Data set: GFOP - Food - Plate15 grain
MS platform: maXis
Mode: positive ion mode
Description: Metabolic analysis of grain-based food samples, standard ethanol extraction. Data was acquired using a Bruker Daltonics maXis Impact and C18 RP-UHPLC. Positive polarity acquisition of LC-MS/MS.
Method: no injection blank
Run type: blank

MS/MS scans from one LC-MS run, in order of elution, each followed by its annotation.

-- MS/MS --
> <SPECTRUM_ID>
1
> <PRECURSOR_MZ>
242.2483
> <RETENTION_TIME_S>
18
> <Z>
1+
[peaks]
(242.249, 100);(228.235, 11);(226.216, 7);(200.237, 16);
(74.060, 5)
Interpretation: Ion formula C15H32NO+; adduct and structure open.
Structure candidates for C15H31NO [M+H]+, most likely first: N-tridecylacetamide, CCCCCCCCCCCCCNC(C)=O: 35%; N-dodecyl-N-methylacetamide, CCCCCCCCCCCCN(C)C(C)=O: 4%; N-(3,3,7,7-tetramethylnonyl)acetamide, CCC(C)(C)CCCC(C)(C)CCNC(C)=O: 3%; something else: 58%
Annotated peaks: 242.249 C15H32NO+ precursor; 226.216 C14H28NO+; 200.237 C13H30N+; 74.060 C3H8NO+

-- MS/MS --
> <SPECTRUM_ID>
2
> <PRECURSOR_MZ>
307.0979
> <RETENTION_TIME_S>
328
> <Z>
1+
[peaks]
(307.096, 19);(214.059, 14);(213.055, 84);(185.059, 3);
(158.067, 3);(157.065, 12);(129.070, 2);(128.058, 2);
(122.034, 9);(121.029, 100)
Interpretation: C19H15O4+; most likely C19H14O4 as [M+H]+. No structure assigned.
Structure candidates for C19H14O4 [M+H]+, most likely first: O=C(c1ccc(O)cc1)c1ccc(O)cc1-c1ccc(O)cc1: 14%; something else: 86%
Annotated peaks: 307.096 C19H15O4+ precursor; 213.055 C13H9O3+; 157.065 C11H9O+; 121.029 C7H5O2+

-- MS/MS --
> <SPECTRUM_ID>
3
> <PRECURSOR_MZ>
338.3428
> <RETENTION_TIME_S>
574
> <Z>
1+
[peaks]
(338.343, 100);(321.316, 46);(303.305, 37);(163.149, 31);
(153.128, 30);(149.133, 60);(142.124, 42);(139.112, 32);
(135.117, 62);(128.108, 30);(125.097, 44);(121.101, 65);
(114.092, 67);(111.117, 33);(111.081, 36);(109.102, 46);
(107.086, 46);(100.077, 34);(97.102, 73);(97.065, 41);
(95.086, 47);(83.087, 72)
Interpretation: C22H44NO+; most likely C22H43NO as [M+H]+. No structure assigned. Class: Fatty Acyls.
Annotated peaks: 338.343 C22H44NO+ precursor; 321.316 C22H41O+; 303.305 C22H39+; 149.133 C11H17+; 142.124 C8H16NO+; 139.112 C9H15O+; 135.117 C10H15+; 125.097 C8H13O+; 121.101 C9H13+; 114.092 C6H12NO+; 111.117 C8H15+; 111.081 C7H11O+; 109.102 C8H13+; 107.086 C8H11+; 97.102 C7H13+; 97.065 C6H9O+; 95.086 C7H11+

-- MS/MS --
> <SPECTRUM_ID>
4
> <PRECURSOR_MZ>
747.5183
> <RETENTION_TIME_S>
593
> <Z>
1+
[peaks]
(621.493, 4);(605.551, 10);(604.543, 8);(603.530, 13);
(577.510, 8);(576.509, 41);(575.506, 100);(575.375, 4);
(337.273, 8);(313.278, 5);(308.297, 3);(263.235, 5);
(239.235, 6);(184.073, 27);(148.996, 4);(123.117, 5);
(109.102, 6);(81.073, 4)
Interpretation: C40H76O10P+; most likely C40H75O10P as [M+H]+. No structure assigned.
Annotated peaks: 605.551 C39H73O4+; 575.506 C37H67O4+; 337.273 C21H37O3+; 184.073 C9H12O4+•; 123.117 C9H15+; 109.102 C8H13+

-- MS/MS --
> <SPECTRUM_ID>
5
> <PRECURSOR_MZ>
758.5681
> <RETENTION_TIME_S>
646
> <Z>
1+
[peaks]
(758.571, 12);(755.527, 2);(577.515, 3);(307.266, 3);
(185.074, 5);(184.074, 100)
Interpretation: Level 3: PC 34:2 | C42H80NO8P | [M+H]+.
